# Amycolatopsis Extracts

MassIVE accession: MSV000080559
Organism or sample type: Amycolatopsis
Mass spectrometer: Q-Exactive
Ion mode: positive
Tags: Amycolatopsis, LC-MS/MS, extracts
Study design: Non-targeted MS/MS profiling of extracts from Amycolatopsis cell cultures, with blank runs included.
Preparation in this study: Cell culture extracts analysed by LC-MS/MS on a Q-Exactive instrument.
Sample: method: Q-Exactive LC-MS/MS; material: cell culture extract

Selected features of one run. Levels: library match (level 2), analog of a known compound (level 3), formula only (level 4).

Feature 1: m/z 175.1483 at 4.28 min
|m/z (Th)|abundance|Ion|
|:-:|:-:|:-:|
|79.0544|52|C6H7+ loss of C7H12|
|81.0701|80|C6H9+ loss of C7H10|
|91.0542|35|C7H7+ loss of C6H12|
|93.0700|119|C7H9+ loss of C6H10|
|95.0856|94|C7H11+ loss of C6H8|
|105.0700|30|C8H9+ loss of C5H10|
|107.0855|42|C8H11+ loss of C5H8|
|109.1014|16|C8H13+ loss of C5H6|
|119.0857|46|C9H11+ loss of C4H8|
|121.1013|20|C9H13+ loss of C4H6|
|131.0857|9|C10H11+ loss of C3H8|
|133.1012|121|C10H13+ loss of C3H6|
|147.1169|58|C11H15+ loss of C2H4|
|173.1327|17||
|175.1482|999|C13H19+ (precursor)|
Assignment: The ion is C13H19+. May be an in-source fragment. Estimated probability 1.00.

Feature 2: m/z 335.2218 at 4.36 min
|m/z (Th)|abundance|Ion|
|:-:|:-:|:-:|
|95.0858|52|C7H11+|
|109.1013|57|C8H13+|
|121.1011|134|C9H13+|
|123.1166|134|C9H15+|
|145.1010|50|C11H13+ loss of C9H18O4|
|147.1171|60|C11H15+ loss of C9H16O4|
|169.1228|52|C10H17O2+ loss of C10H14O2|
|173.0963|176|C12H13O+ loss of C8H18O3|
|187.1474|56|C14H19+ loss of C6H12O4|
|197.0782|172||
|201.1633|73|C15H21+ loss of C5H10O4|
|207.1391|50|C13H19O2+ loss of C7H12O2|
|215.1432|46|C15H19O+ loss of C5H12O3|
|219.1021|401|C13H15O3+ loss of C7H16O|
|229.1590|133|C16H21O+ loss of C4H10O3|
|243.2109|84|C18H27+ loss of C2H4O4|
|253.1961|67|C19H25+ loss of CH6O4|
|271.2057|999|C19H27O+ loss of CH2O2 + H2O|
|289.2160|819|C19H29O2+ loss of CH2O2|
|294.2050|52||
|317.2119|179|C20H29O3+ loss of H2O|
|335.2202|440|C20H31O4+ (precursor)|
Assignment: The ion is C20H31O4+. Estimated probability 1.00.

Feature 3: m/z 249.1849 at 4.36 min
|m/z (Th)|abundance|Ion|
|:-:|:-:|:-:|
|81.0701|57|C6H9+ loss of C10H16O2|
|95.0855|80|C7H11+ loss of C9H14O2|
|107.0855|79|C8H11+ loss of C8H14O2|
|109.1012|50|C8H13+ loss of C8H12O2|
|119.0855|39|C9H11+ loss of C7H14O2|
|121.1012|92|C9H13+ loss of C7H12O2|
|133.1012|128|C10H13+ loss of C6H12O2|
|135.1168|41|C10H15+ loss of C6H10O2|
|147.1171|159|C11H15+ loss of C5H10O2|
|149.1328|43|C11H17+ loss of C5H8O2|
|161.0963|150|C11H13O+ loss of C5H12O|
|161.1323|122|C12H17+ loss of C4H8O2|
|163.1483|180|C12H19+ loss of C4H6O2|
|177.1637|106|C13H21+ loss of C3H4O2|
|189.1638|218|C14H21+ loss of C2H4O2|
|203.1798|202|C15H23+ loss of CH2O2|
|207.1742|72|C14H23O+ loss of C2H2O|
|213.1631|70|C16H21+ loss of 2 H2O|
|221.1903|159|C15H25O+ loss of CO|
|231.1017|62||
|231.1743|61|C16H23O+ loss of H2O|
|249.1849|999|C16H25O2+ (precursor)|
Assignment: The ion is C16H25O2+. Estimated probability 1.00.

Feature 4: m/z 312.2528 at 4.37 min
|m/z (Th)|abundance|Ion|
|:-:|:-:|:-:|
|81.0701|62|C6H9+|
|83.0857|40||
|95.0856|80|C7H11+|
|97.1013|67|C7H13+|
|109.1013|53|C8H13+|
|111.1169|67|C8H15+|
|123.1168|33||
|125.1324|21||
|137.1326|23||
|207.2109|78|C15H27+ loss of C3H7NO3|
|224.2376|999|C15H30N+ loss of C3H4O3|
|249.1850|44|C16H25O2+ loss of C2H9NO|
|266.2477|314|C17H32NO+ loss of CH2O2|
|270.2426|317|C16H32NO2+ loss of C2H2O|
|294.2426|28||
|312.2530|90|C18H34NO3+ (precursor)|
Assignment: Likely formula C18H33NO3 ([M+H]+, ion C18H34NO3+). Likely class: Carboxylic acids and derivatives. Estimated probability 0.74.
Chance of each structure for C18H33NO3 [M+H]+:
- CCCCCCC=CCCCCCCC(NC(C)=O)C(=O)O (in silico): 0.16
- none of these: 0.84

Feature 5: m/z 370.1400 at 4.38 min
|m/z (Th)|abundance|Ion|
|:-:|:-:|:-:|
|124.0871|207|C6H10N3+|
|185.0710|123|C11H9N2O+ loss of C8H11NO4|
|213.0659|202|C12H9N2O2+ loss of C7H11NO3|
|229.0617|23||
|256.0717|252|C13H10N3O3+ loss of C6H10O2|
|278.1291|173|C17H16N3O+ loss of C2H4O4|
|306.1227|242|C18H16N3O2+ loss of CH2O2 + H2O|
|324.1342|999|C18H18N3O3+ loss of CH2O2|
|352.1298|536|C19H18N3O4+ loss of H2O|
|370.1402|156|C19H20N3O5+ (precursor)|
Assignment: Likely formula C19H19N3O5 ([M+H]+, ion C19H20N3O5+). Estimated probability 0.95.

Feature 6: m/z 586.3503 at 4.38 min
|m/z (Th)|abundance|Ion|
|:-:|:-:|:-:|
|87.9953|40||
|89.0596|40||
|100.0757|85|C5H10NO+|
|145.0969|45|C6H13N2O2+|
|146.0813|79|C6H12NO3+|
|154.0861|597|C8H12NO2+|
|171.1130|500|C8H15N2O2+|
|172.0966|197|C8H14NO3+|
|187.1117|845|C13H15O+|
|255.1345|101|C12H19N2O4+|
|269.1902|50|C19H25O+|
|345.8803|46||
|441.2743|356|C26H37N2O4+ loss of C6H11NO3|
|442.2594|999|C26H36NO5+ loss of C6H12N2O2|
|459.2863|88|C26H39N2O5+ loss of C6H9NO2|
|541.3257|418|C31H45N2O6+ loss of CH3NO|
|558.3551|230|C31H48N3O6+ loss of CO|
|568.3398|398|C32H46N3O6+ loss of H2O|
|569.3193|350||
|586.3514|447|C32H48N3O7+ (precursor)|
Assignment: The ion is C32H48N3O7+. Estimated probability 0.92.

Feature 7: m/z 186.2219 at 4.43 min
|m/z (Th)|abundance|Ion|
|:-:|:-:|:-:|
|84.0442|13||
|84.9598|76||
|85.1014|171|C6H13+ loss of C6H15N|
|113.0592|15||
|118.0769|12||
|126.0551|24||
|126.0920|16||
|186.2217|999|C12H28N+ (precursor)|
Assignment: The ion is C12H28N+. Likely class: Organonitrogen compounds. Estimated probability 0.99.

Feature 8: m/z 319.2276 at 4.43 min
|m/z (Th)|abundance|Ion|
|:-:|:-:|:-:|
|107.0856|142|C8H11+|
|109.1012|212|C8H13+|
|121.1017|52|C9H13+ loss of C11H18O3|
|123.0803|164|C8H11O+ loss of C12H20O2|
|123.1165|168|C9H15+ loss of C11H16O3|
|133.1010|56|C10H13+ loss of C10H18O3|
|147.1171|80|C11H15+ loss of C9H16O3|
|149.1327|63|C11H17+ loss of C9H14O3|
|151.1119|86|C10H15O+ loss of C10H16O2|
|161.1319|57|C12H17+ loss of C8H14O3|
|163.1117|62|C11H15O+ loss of C9H16O2|
|173.1326|207|C13H17+ loss of C7H14O3|
|191.1438|306|C13H19O+ loss of C7H12O2|
|193.1227|79|C12H17O2+ loss of C8H14O|
|199.1486|651|C15H19+ loss of C5H12O3|
|213.1638|61|C16H21+ loss of C4H10O3|
|245.2287|48||
|255.2112|999|C19H27+ loss of CH2O2 + H2O|
|261.1473|77||
|273.2211|962|C19H29O+ loss of CH2O2|
|301.2167|262|C20H29O2+ loss of H2O|
|319.2267|378|C20H31O3+ (precursor)|
Assignment: Likely formula C20H30O3 ([M+H]+, ion C20H31O3+). Likely class: Prenol lipids. Estimated probability 0.77.
Chance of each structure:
- Isosteviol, CC12CCC3C(CCC4C(C)(C(=O)O)CCCC34C)(CC1=O)C2 as [M+H]+: 0.12
- Steviol, C=C1CC23CCC4C(C)(C(=O)O)CCCC4(C)C2CCC1(O)C3 as [M+H]+: 0.09
- C=C1CCC2C(C)(C(=O)O)CCCC2(C)C1CCC(=CCO)CO as [M+H-H2O]+: 0.07
- CC(C)C1=CC2(O)CCC3C(C)(C)CCCC34C(=O)OC24CC1 as [M+H]+: 0.05
- none of these: 0.67

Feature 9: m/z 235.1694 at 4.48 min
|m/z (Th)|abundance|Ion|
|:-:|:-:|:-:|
|95.0854|44|C7H11+ loss of C8H12O2|
|101.0599|30|C5H9O2+ loss of C10H14|
|105.0337|27|C7H5O+ loss of C8H18O|
|105.0697|20|C8H9+ loss of C7H14O2|
|107.0857|25|C8H11+ loss of C7H12O2|
|109.1012|35|C8H13+ loss of C7H10O2|
|119.0854|104|C9H11+ loss of C6H12O2|
|121.1012|96|C9H13+ loss of C6H10O2|
|133.1017|24|C10H13+ loss of C5H10O2|
|133.8531|21||
|135.1172|21|C10H15+ loss of C5H8O2|
|159.1179|19|C12H15+ loss of C3H8O2|
|161.0957|19|C11H13O+ loss of C4H10O|
|170.9588|30||
|175.1475|33|C13H19+ loss of C2H4O2|
|179.1066|211|C11H15O2+ loss of C4H8|
|189.1629|25||
|217.1225|35||
|217.1587|38|C15H21O+ loss of H2O|
|217.1955|104||
|235.1695|999|C15H23O2+ (precursor)|
Assignment: Likely formula C15H22O2 ([M+H]+, ion C15H23O2+). Estimated probability 0.92.
Chance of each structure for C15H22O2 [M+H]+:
- 3,5-Ditert-butyl-4-hydroxybenzaldehyde, CC(C)(C)c1cc(C=O)cc(C(C)(C)C)c1O: 0.33
- 3,5-Di-tert-butylsalicylaldehyde, CC(C)(C)c1cc(C=O)c(O)c(C(C)(C)C)c1: 0.07
- none of these: 0.60

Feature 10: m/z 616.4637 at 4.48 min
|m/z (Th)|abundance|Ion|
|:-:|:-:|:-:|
|89.0599|31||
|91.9266|31||
|99.0805|34||
|101.0962|22||
|115.0756|100|C6H11O2+|
|117.0911|999|C6H13O2+|
|175.1328|433|C9H19O3+|
|233.1752|168|C12H25O4+|
|291.2160|65|C15H31O5+|
|447.3477|69||
Assignment: PPG (10), CC(O)COC(C)COC(C)COC(C)COC(C)COC(C)COC(C)COC(C)COC(C)COC(C)CO or a close isomer (C30H62O11, [M+NH4]+). Likely class: Organooxygen compounds. Estimated probability 0.94.
Chance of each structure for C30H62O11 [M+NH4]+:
- PPG (10), CC(O)COC(C)COC(C)COC(C)COC(C)COC(C)COC(C)COC(C)COC(C)COC(C)CO: 0.48
- CC(O)COC(C)COC(C)COC(C)COC(C)COCC(C)OCC(C)OCC(C)OCC(C)OCC(C)O: 0.10
- none of these: 0.42

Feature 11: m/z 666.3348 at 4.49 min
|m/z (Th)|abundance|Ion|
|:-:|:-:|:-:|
|83.0494|63|C5H7O+|
|111.0438|103|C6H7O2+|
|129.0547|21||
|155.0704|999|C8H11O3+|
|173.0810|253|C8H13O4+|
|199.0963|20||
|217.1074|364|C10H17O5+|
|389.1807|64|C18H29O9+|
|433.2086|64|C20H33O10+|
|605.2809|59|C28H45O14+ loss of C2H7NO|
|649.3072|651|C30H49O15+ loss of NH3|
|666.3297|24|C30H52NO15+ (precursor)|
Assignment: Likely formula C30H48O15 ([M+NH4]+, ion C30H52NO15+). Likely class: Carboxylic acids and derivatives. Estimated probability 0.94.
Chance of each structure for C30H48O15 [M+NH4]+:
- O=C1CCCCC(=O)OCCOCCOC(=O)CCCCC(=O)OCCOCCOC(=O)CCCCC(=O)OCCOCCO1 (in silico): 0.21
- none of these: 0.79

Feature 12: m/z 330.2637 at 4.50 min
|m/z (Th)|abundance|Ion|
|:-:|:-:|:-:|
|81.0701|78|C6H9+|
|83.0857|46|C6H11+|
|95.0856|86|C7H11+|
|97.1014|64|C7H13+|
|109.1012|68|C8H13+|
|111.1172|67|C8H15+|
|123.1167|51|C9H15+|
|137.1326|35||
|207.1242|47||
|207.2113|77|C15H27+ loss of C3H9NO4|
|224.2376|999|C15H30N+ loss of C3H6O4|
|225.2213|42|C15H29O+ loss of C3H7NO3|
|242.2480|328|C15H32NO+ loss of C3H4O3|
|266.2476|429|C17H32NO+ loss of CH2O2 + H2O|
|270.2426|303|C16H32NO2+ loss of C2H4O2|
|284.2584|67|C17H34NO2+ loss of CH2O2|
|288.2524|52|C16H34NO3+ loss of C2H2O|
|294.2425|37||
|312.2527|146|C18H34NO3+ loss of H2O|
Assignment: Likely formula C18H35NO4 ([M+H]+, ion C18H36NO4+). Likely class: Carboxylic acids and derivatives. Estimated probability 0.99.
Chance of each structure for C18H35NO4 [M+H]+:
- CC(=O)NC(CCCCCCCCCCCCCCO)C(=O)O (in silico): 0.19
- none of these: 0.81

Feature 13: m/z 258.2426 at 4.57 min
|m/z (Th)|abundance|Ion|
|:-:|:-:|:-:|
|83.0860|43|C6H11+ loss of C9H21NO2|
|97.1013|31||
|198.2215|114|C13H28N+ loss of C2H4O2|
|212.2374|999|C14H30N+ loss of CH2O2|
|240.2690|66||
|241.1819|20||
|258.2433|137|C15H32NO2+ (precursor)|
Assignment: Likely formula C15H31NO2 ([M+H]+, ion C15H32NO2+). Estimated probability 0.94.

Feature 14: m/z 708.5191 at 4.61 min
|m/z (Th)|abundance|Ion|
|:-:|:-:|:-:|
|81.0701|84|C6H9+|
|83.0857|111|C6H11+|
|85.1013|58|C6H13+|
|95.0856|144|C7H11+|
|97.1012|85|C7H13+|
|109.1013|69|C8H13+|
|123.1171|24||
|239.2383|25||
|313.2732|42|C19H37O3+|
|327.2905|49|C20H39O3+|
|567.4987|999|C35H67O5+ loss of C2H8NO4P|
Assignment: The ion is C37H75NO9P+. Likely class: Glycerophospholipids. Estimated probability 0.96.

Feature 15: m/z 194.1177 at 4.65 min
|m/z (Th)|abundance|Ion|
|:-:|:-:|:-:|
|107.0492|24|C7H7O+ loss of C4H9NO|
|134.0601|9||
|135.0441|329|C8H7O2+ loss of C3H9N|
|151.0629|31||
|166.0865|103|C9H12NO2+ loss of C2H4|
|179.0942|61|C10H13NO2+•|
|194.1177|999|C11H16NO2+ (precursor)|
Assignment: The ion is C11H16NO2+. Estimated probability 1.00.
Chance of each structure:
- Ethyl 4-(dimethylamino)benzoate, CCOC(=O)c1ccc(N(C)C)cc1 as [M+H]+: 0.24
- 2-ethoxy-4-[1-hydroxy-2-(methylamino)ethyl]phenol, CCOc1cc(C(O)CNC)ccc1O as [M+H-H2O]+: 0.07
- none of these: 0.69

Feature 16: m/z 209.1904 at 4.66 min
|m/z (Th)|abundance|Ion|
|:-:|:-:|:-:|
|83.0858|130|C6H11+ loss of C8H14O|
|84.9599|423||
|85.1014|85|C6H13+ loss of C8H12O|
|85.9632|64||
|93.0699|56|C7H9+ loss of C7H16O|
|95.0857|293|C7H11+ loss of C7H14O|
|97.0648|76|C6H9O+ loss of C8H16|
|97.1014|56|C7H13+ loss of C7H12O|
|102.9704|68||
|107.0855|129|C8H11+ loss of C6H14O|
|109.1013|168|C8H13+ loss of C6H12O|
|121.1014|108|C9H13+ loss of C5H12O|
|125.0962|354|C8H13O+ loss of C6H12|
|125.9865|77||
|135.1169|335|C10H15+ loss of C4H10O|
|143.9963|126||
|145.0000|64||
|150.0642|65||
|153.1276|617|C10H17O+ loss of C4H8|
|167.1428|75|C11H19O+ loss of C3H6|
|191.1792|115|C14H23+ loss of H2O|
|209.1902|999|C14H25O+ (precursor)|
Assignment: The ion is C14H25O+. Estimated probability 1.00.
Chance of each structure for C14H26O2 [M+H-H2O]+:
- 2,4,7,9-Tetramethyl-5-decyne-4,7-diol, CC(C)CC(C)(O)C#CC(C)(O)CC(C)C: 0.29
- none of these: 0.71

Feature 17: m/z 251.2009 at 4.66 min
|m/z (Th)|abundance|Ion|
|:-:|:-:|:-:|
|81.0701|58|C6H9+ loss of C10H18O2|
|93.0698|36|C7H9+ loss of C9H18O2|
|95.0855|128|C7H11+ loss of C9H16O2|
|98.9842|225||
|107.0856|47|C8H11+ loss of C8H16O2|
|109.1013|153|C8H13+ loss of C8H14O2|
|117.0699|82||
|119.0858|33|C9H11+ loss of C7H16O2|
|121.1011|61|C9H13+ loss of C7H14O2|
|123.1170|55|C9H15+ loss of C7H12O2|
|135.1169|51|C10H15+ loss of C6H12O2|
|137.1330|60|C10H17+ loss of C6H10O2|
|159.0804|26||
|167.1068|25|C10H15O2+ loss of C6H12|
|189.1641|63|C14H21+ loss of C2H6O2|
|191.1795|999|C14H23+ loss of C2H4O2|
|195.1378|30|C12H19O2+ loss of C4H8|
|215.1795|96|C16H23+ loss of 2 H2O|
|233.1903|210|C16H25O+ loss of H2O|
|251.2004|318|C16H27O2+ (precursor)|
Assignment: Level 2: Sclareolide | C16H26O2 | [M+H]+ | CC1(C)CCCC2(C)C1CCC1(C)OC(=O)CC12. Class: Naphthofurans.

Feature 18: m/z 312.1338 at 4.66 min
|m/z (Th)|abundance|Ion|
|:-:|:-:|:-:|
|167.0601|24||
|185.0710|245|C11H9N2O+ loss of C6H9NO2|
|213.0659|209|C12H9N2O2+ loss of C5H9NO|
|248.1182|105|C16H14N3+ loss of CH2O2 + H2O|
|266.1286|999|C16H16N3O+ loss of CH2O2|
|312.1337|378|C17H18N3O3+ (precursor)|
Assignment: Likely formula C17H17N3O3 ([M+H]+, ion C17H18N3O3+). Estimated probability 1.00.
Chance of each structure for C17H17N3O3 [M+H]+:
- CC(C)C(NC(=O)c1cc2c(cn1)[nH]c1ccccc12)C(=O)O: 0.31
- CC(C)C(NC(=O)c1nccc2c1[nH]c1ccccc12)C(=O)O (in silico): 0.09
- none of these: 0.60

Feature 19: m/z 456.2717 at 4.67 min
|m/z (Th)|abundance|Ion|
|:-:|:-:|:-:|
|83.0853|51|C6H11+|
|83.1164|45||
|97.1013|69|C7H13+|
|98.9841|109|H4O4P+|
|155.0104|999|C3H8O5P+|
|288.0106|48||
|315.2535|834|C18H35O4+ loss of C2H8NO4P|
|395.2200|215|C18H36O7P+ loss of C2H7NO|
Assignment: The ion is C20H43NO8P+. Likely class: Glycerophospholipids. Estimated probability 1.00.

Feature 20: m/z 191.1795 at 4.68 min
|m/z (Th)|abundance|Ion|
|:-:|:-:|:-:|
|83.0854|126|C6H11+ loss of C8H12|
|91.0543|33||
|93.0700|78|C7H9+ loss of C7H14|
|95.0855|120|C7H11+ loss of C7H12|
|105.0699|34||
|105.9631|64||
|107.0857|235|C8H11+ loss of C6H12|
|109.1014|84|C8H13+ loss of C6H10|
|116.9660|23||
|119.0855|110|C9H11+ loss of C5H12|
|121.1013|361|C9H13+ loss of C5H10|
|135.1169|999|C10H15+ loss of C4H8|
|145.1013|115||
|149.1326|130|C11H17+ loss of C3H6|
|150.0261|22||
|167.9770|41||
|173.0959|70||
|183.8660|21||
|191.1795|529|C14H23+ (precursor)|
Assignment: The ion is C14H23+. Estimated probability 1.00.
